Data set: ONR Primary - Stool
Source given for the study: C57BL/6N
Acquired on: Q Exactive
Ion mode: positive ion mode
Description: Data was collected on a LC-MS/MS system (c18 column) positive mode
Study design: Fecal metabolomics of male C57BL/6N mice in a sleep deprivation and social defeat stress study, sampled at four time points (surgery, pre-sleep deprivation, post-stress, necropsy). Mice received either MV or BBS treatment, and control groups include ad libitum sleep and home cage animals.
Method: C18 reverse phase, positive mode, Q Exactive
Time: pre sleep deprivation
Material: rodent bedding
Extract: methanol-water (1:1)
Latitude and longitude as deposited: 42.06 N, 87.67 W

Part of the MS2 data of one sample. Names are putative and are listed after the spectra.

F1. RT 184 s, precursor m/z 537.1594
strong (>30%): 375.107 [C19H19O8+]
medium (5-30%): 314.076 342.074 [C18H14O7+•] 360.083 [C18H16O8+•] 376.111
weak (<5%): 175.037
F2. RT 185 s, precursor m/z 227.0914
strong (>30%): 153.091 [C9H13O2+ (C2H2O3 lost)] 167.070 [C9H11O3+ (C2H4O2 lost)] 181.050 [C9H9O4+ (C2H6O lost)] 209.081 [C11H13O4+ (H2O lost)]
medium (5-30%): 73.029 [C3H5O2+] 93.070 [C7H9+] 111.080 [C7H11O+] 121.065 [C8H9O+] 125.060 [C7H9O2+] 125.096 [C8H13O+] 139.075 [C8H11O2+ (C3H4O3 lost)] 140.047 [C7H8O3+•] 149.060 [C9H9O2+ (C2H6O3 lost)] 155.071 [C8H11O3+ (C3H4O2 lost)] 168.093 177.054 [C10H9O3+ (CH6O2 lost)] 181.086 [C10H13O3+ (CH2O2 lost)] 183.117 227.091 [precursor]
weak (<5%): 91.054 123.044 139.039 155.086 183.081 199.075 199.112 210.085
F3. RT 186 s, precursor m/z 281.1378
strong (>30%): 167.106 [C10H15O2+] 281.135 [precursor]
medium (5-30%): 67.054 [C5H7+] 87.920 97.028 [C5H5O2+] 107.085 [C8H11+] 123.080 [C8H11O+] 135.080 [C9H11O+] 151.112 [C10H15O+] 154.098 161.060 [C10H9O2+] 171.117 [C13H15+] 177.055 [C10H9O3+] 179.106 [C11H15O2+] 189.127 [C13H17O+ (C2H4O4 lost)] 191.070 [C11H11O3+ (C4H10O2 lost)] 199.112 [C14H15O+ (CH6O4 lost)] 203.107 [C13H15O2+ (C2H6O3 lost)] 207.065 [C11H11O4+ (C4H10O lost)] 217.122 [C14H17O2+ (CH2O2 + H2O lost)] 235.133 [C14H19O3+ (CH2O2 lost)] 245.117 [C15H17O3+ (2 H2O lost)] 263.126
weak (<5%): 69.892 117.069 [C9H9+] 136.084 161.096 [C11H13O+] 196.035
F4. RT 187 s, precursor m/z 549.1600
strong (>30%): 69.034 [C4H5O+] 295.059 [C17H11O5+] 307.060 [C18H11O5+] 325.070 [C18H13O6+] 337.070 [C19H13O6+] 349.070 375.086 379.081 387.086 [C23H15O6+] 391.081 405.097 [C23H17O7+] 409.091 423.107 [C23H19O8+] 427.102 [C22H19O9+] 433.091 [C24H17O8+] 451.102 [C24H19O9+ (C2H10O4 lost)] 459.107 [C26H19O8+ (H10O5 lost)] 469.113 [C24H21O10+ (C2H8O3 lost)] 477.118 [C26H21O9+ (H8O4 lost)] 495.128 [C26H23O10+ (3 H2O lost)] 513.139 [C26H25O11+ (2 H2O lost)]
medium (5-30%): 121.028 [C7H5O2+] 321.075 [C19H13O5+] 351.087 [C20H15O6+] 355.081 [C19H15O7+] 359.091 363.086 367.081 393.097 397.093 [C21H17O8+] 417.098 [C24H17O7+] 429.097 [C25H17O7+] 441.113 445.112 [C22H21O10+] 447.107 [C25H19O8+] 496.132
F5. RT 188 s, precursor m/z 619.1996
strong (>30%): 185.042 [C6H10NaO5+] 201.037 [C6H10NaO6+] 231.063 [C11H12NaO4+] 232.070 [C11H13NaO4+•] 619.200 [precursor]
medium (5-30%): 83.010 [C2H4NaO2+] 95.010 [C3H4NaO2+] 96.018 111.005 [C3H4NaO3+] 112.013 113.021 [C3H6NaO3+] 144.003 157.047 [C5H10NaO4+] 167.031 [C6H8NaO4+] 177.055 [C10H9O3+] 217.047 [C10H10NaO4+] 249.073 [C11H14NaO5+] 319.079 [C14H16NaO7+] 393.115 [C17H22NaO9+] 409.110 [C17H22NaO10+]
weak (<5%): 158.019 178.058 184.034 202.040 233.076 247.057 [C11H12NaO5+] 250.077 305.062 [C13H14NaO7+]
F6. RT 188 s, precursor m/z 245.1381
strong (>30%): 97.101 [C7H13+] 125.096 [C8H13O+] 189.112 [C9H17O4+ (C3H4O lost)] 245.138 [precursor]
medium (5-30%): 55.055 [C4H7+] 57.034 [C3H5O+] 67.055 [C5H7+] 69.034 [C4H5O+] 69.070 [C5H9+] 79.054 [C6H7+] 81.070 [C6H9+] 83.086 [C6H11+] 107.086 [C8H11+] 135.080 [C9H11O+] 143.107 153.091 [C9H13O2+ (C3H8O3 lost)] 171.102 [C9H15O3+ (C3H6O2 lost)]
weak (<5%): 93.070 [C7H9+] 98.105 109.101 [C8H13+] 126.100 190.115
F7. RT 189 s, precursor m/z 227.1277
strong (>30%): 97.101 [C7H13+] 125.096 [C8H13O+] 189.112 [C9H17O4+ (C3H2 lost)] 227.128 [precursor]
medium (5-30%): 55.055 [C4H7+] 67.055 [C5H7+] 79.054 [C6H7+] 81.070 [C6H9+] 83.086 [C6H11+] 93.070 [C7H9+] 107.086 [C8H11+] 109.101 [C8H13+] 135.080 [C9H11O+ (C3H8O3 lost)] 167.070 [C9H11O3+ (C3H8O lost)] 171.102 [C9H15O3+ (C3H4O lost)]
weak (<5%): 55.018 69.034 [C4H5O+] 69.070 [C5H9+] 83.049 86.096 111.080 117.070 [C9H9+] 126.099 143.107 [C8H15O2+ (C4H4O2 lost)] 153.091 [C9H13O2+ (C3H6O2 lost)] 155.070 [C8H11O3+ (C4H8O lost)] 157.065 177.055 181.050 181.085 183.116
F8. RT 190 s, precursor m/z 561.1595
strong (>30%): 163.039 [C9H7O3+] 323.054 353.065 [C19H13O7+] 403.082 421.092 481.114 [C25H21O10+ (C2H8O3 lost)] 525.138 [C27H25O11+ (2 H2O lost)]
medium (5-30%): 69.034 [C4H5O+] 121.027 131.049 [C9H7O+] 135.044 [C8H7O2+] 177.054 [C10H9O3+] 183.157 295.059 [C17H11O5+] 322.991 325.070 [C18H13O6+] 337.071 [C19H13O6+] 363.086 [C21H15O6+] 375.086 377.065 379.078 391.083 405.096 422.096 439.103 [C23H19O9+] 457.113 [C23H21O10+] 463.102 [C25H19O9+ (C2H10O4 lost)] 507.129 [C27H23O10+ (3 H2O lost)] 526.139
F9. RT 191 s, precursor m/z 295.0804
strong (>30%): 249.076 [C13H13O5+ (CH2O2 lost)] 295.081 [precursor]
medium (5-30%): 153.018 [C7H5O4+] 205.049 [C11H9O4+ (C3H6O3 lost)]
weak (<5%): 81.034 151.039 [C8H7O3+] 231.065 [C13H11O4+ (CH2O2 + H2O lost)] 250.078
F10. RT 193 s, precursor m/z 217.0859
strong (>30%): 156.057 [C11H8O+•] 217.086 [precursor]
medium (5-30%): 202.062 [C12H10O3+•]
weak (<5%): 95.085 105.070 107.085 128.062 129.070 143.086 157.061 157.101 171.117 173.060 [C11H9O2+ (C2H4O lost)] 174.067 184.051 199.148
F11. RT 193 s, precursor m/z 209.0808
strong (>30%): 55.018 [C3H3O+] 121.065 [C8H9O+ (C3H4O3 lost)] 145.028 [C9H5O2+ (C2H8O2 lost)] 149.060 [C9H9O2+ (C2H4O2 lost)] 177.055 [C10H9O3+ feruloyl acylium] 191.070 [C11H11O3+ (H2O lost)] 209.081 [precursor]
medium (5-30%): 91.054 [C7H7+ benzyl/tropylium] 93.033 93.070 [C7H9+] 103.054 [C8H7+] 106.041 107.049 [C7H7O+] 117.033 [C8H5O+ (C3H8O3 lost)] 125.060 131.049 [C9H7O+ (C2H6O3 lost)] 147.044 [C9H7O2+ coumaroyl acylium] 148.052 153.055 [C8H9O3+ (C3H4O lost)] 163.039 163.075 166.063 176.047 178.058 181.086
weak (<5%): 79.054 89.039 [C7H5+] 111.044 119.049 [C8H7O+ (C3H6O3 lost)] 134.036 135.044 159.044 [C10H7O2+ (CH6O2 lost)] 181.050 192.074 194.057
F12. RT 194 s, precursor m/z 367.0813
strong (>30%): 177.055 [C10H9O3+] 335.055 [C19H11O6+ (CH4O lost)] 349.071 [C20H13O6+ (H2O lost)] 367.081 [precursor]
medium (5-30%): 145.028 [C9H5O2+] 221.044 [C11H9O5+] 235.075 [C16H11O2+] 263.070 [C17H11O3+] 291.065 [C18H11O4+ (C2H4O3 lost)] 306.052 [C18H10O5+•] 307.060 [C18H11O5+ (C2H4O2 lost)] 321.075 [C19H13O5+ (CH2O2 lost)] 336.059 353.067
weak (<5%): 178.059 259.039 308.067 311.091 [C18H15O5+ (C2O2 lost)] 317.045 323.092 [C19H15O5+ (CO2 lost)] 335.087 339.087 [C19H15O6+ (CO lost)] 350.075
F13. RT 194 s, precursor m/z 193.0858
strong (>30%): 105.070 [C8H9+ (C3H4O3 lost)] 133.065 [C9H9O+ (C2H4O2 lost)] 161.060 [C10H9O2+ (CH4O lost)] 165.091 [C10H13O2+ (CO lost)] 179.070 [C10H11O3+ (CH2 lost)] 193.086 [precursor]
medium (5-30%): 55.055 [C4H7+] 69.070 [C5H9+] 79.054 [C6H7+] 83.049 [C5H7O+] 91.054 [C7H7+] 123.080 [C8H11O+ (C3H2O2 lost)] 135.044 [C8H7O2+ (C3H6O lost)] 137.060 [C8H9O2+ (C3H4O lost)] 137.096 [C9H13O+ (C2O2 lost)] 147.080 [C10H11O+ (CH2O2 lost)] 151.075 [C9H11O2+ (C2H2O lost)]
weak (<5%): 69.034 [C4H5O+] 93.070 [C7H9+] 103.054 [C8H7+ (C3H6O3 lost)] 107.086 [C8H11+ (C3H2O3 lost)] 109.065 [C7H9O+ (C4H4O2 lost)] 115.054 [C9H7+ (C2H6O3 lost)] 117.070 [C9H9+ (C2H4O3 lost)] 119.049 [C8H7O+ (C3H6O2 lost)] 119.086 [C9H11+ (C2H2O3 lost)] 122.073 123.044 [C7H7O2+ (C4H6O lost)] 125.060 [C7H9O2+ (C4H4O lost)] 132.058 133.101 135.080 [C9H11O+ (C2H2O2 lost)] 150.068 151.039 [C8H7O3+ (C3H6 lost)] 166.094 175.075 [C11H11O2+ (H2O lost)]
F14. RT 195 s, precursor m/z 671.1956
strong (>30%): 137.060 [C8H9O2+] 355.081 [C19H15O7+]
medium (5-30%): 115.087 177.055 [C10H9O3+] 205.047 356.085 491.135 [C27H23O9+] 509.142
weak (<5%): 109.065 340.059 346.102 347.077 367.078 510.150
F15. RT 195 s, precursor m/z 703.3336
strong (>30%): 177.055 [C10H9O3+]
medium (5-30%): 72.081 [C4H10N+] 145.028 [C9H5O2+] 178.057 205.048 323.091 [C19H15O5+] 439.187 [C24H27N2O6+]
weak (<5%): 98.060 142.956 260.168 262.071 331.079 422.159 [C24H24NO6+] 440.185 544.142
F16. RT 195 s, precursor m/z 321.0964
strong (>30%): 81.034 [C5H5O+] 145.028 [C9H5O2+] 177.055 [C10H9O3+] 321.096 [precursor]
medium (5-30%): 69.034 [C4H5O+] 109.028 [C6H5O2+]
weak (<5%): 53.039 117.033 127.038 [C6H7O3+] 178.058
F17. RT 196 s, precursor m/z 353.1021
strong (>30%): 281.117 [C18H17O3+ (C2O3 lost)] 309.111 [C19H17O4+ (CO2 lost)]
medium (5-30%): 221.096 [C16H13O+] 249.090 [C17H13O2+] 250.098 266.093 277.085 [C18H13O3+ (C2H4O3 lost)] 278.093 282.120 294.089 335.091 [C20H15O5+ (H2O lost)] 353.101 [precursor]
weak (<5%): 137.060 [C8H9O2+] 177.054 234.067 235.075 251.070 310.116
F18. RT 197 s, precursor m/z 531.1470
strong (>30%): 192.039 [C8H9NaO4+•] 531.147 [precursor]
medium (5-30%): 177.016 [C7H6NaO4+] 193.047 [C8H10NaO4+] 361.089 [C16H18NaO8+]
weak (<5%): 109.028 [C6H5O2+] 163.039 [C9H7O3+] 177.055 [C10H9O3+] 216.039 500.128 501.135 [C23H26NaO11+ (CH2O lost)]

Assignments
F1 (537.1594): Likely formula C25H28O13 ([M+H]+, ion C25H29O13+). (p = 0.98)
F2 (227.0914): Likely formula C11H14O5 ([M+H]+, ion C11H15O5+). (p = 0.96).
Possible structures for C11H14O5 [M+H]+ (probability): 3-hydroxy-1-(2-hydroxy-4,5-dimethoxyphenyl)propan-1-one, COc1cc(O)c(C(=O)CCO)cc1OC 7%; COc1cc(C(=O)CCO)cc(OC)c1O 6%; none of these 87%
F3 (281.1378): Likely formula C15H20O5 ([M+H]+, ion C15H21O5+). (p = 0.91)
F4 (549.1600): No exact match. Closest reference: Isoviolanthin, CC1OC(c2c(O)c(C3OC(CO)C(O)C(O)C3O)c3oc(-c4ccc(O)cc4)cc(=O)c3c2O)C(O)C(O)C1O ([M+H]+ 579.1708), shifted by -30.0106 (-CH2O). 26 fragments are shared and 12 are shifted. That gives C26H28O13 ([M+H]+). The scaffold is a hypothesis.
F5 (619.1996): Likely formula C28H36O14 ([M+Na]+, ion C28H36NaO14+).
F6 (245.1381): Level 3: related to the [M+H]+ ion of Diethyl 2-methyl-3-oxosuccinate, CCOC(=O)C(=O)C(C)C(=O)OCC, with +C3H6 (+42.0470 Da). (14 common, 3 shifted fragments) Formula C12H20O5, [M+H]+. Treat the relationship as a lead only.
F7 (227.1277): The ion is C12H19O4+.
F8 (561.1595): Likely formula C27H28O13 ([M+H]+, ion C27H29O13+). Class: Flavonoids. (p = 0.99)
F9 (295.0804): Likely formula C14H14O7 ([M+H]+, ion C14H15O7+). Class: Benzopyrans. (p = 0.99).
Possible structures for C14H14O7 [M+H]+ (probability): O=C(O)C(O)CCCc1cc(=O)c2c(O)cc(O)cc2o1 (in silico) 15%; none of these 85%
F10 (217.0859): The ion is C13H13O3+. (p = 1.00)
F11 (209.0808): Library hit: Sinapaldehyde; C11H12O4; [M+H]+; COc1cc(C=CC=O)cc(OC)c1O. Compound class: Benzenoids / Phenols.
F12 (367.0813): The ion is C20H15O7+. (p = 1.00)
F13 (193.0858): The ion is C11H13O3+. (p = 1.00)
F14 (671.1956): The ion is C33H35O15+.
F15 (703.3336): Likely formula C38H46N4O9 ([M+H]+, ion C38H47N4O9+). (p = 0.93)
F16 (321.0964): The ion is C16H17O7+. Class: Cinnamic acids and derivatives.
F17 (353.1021): The ion is C20H17O6+. (p = 0.97)
F18 (531.1470): Likely formula C24H28O12 ([M+Na]+, ion C24H28NaO12+). (p = 0.98).
Possible structures for C24H28O12 [M+Na]+ (probability): COc1cc(C=CC(=O)OCC2OC(Oc3c(OC)cc(O)cc3OC)C(O)C(O)C2O)ccc1O (in silico) 16%; none of these 84%
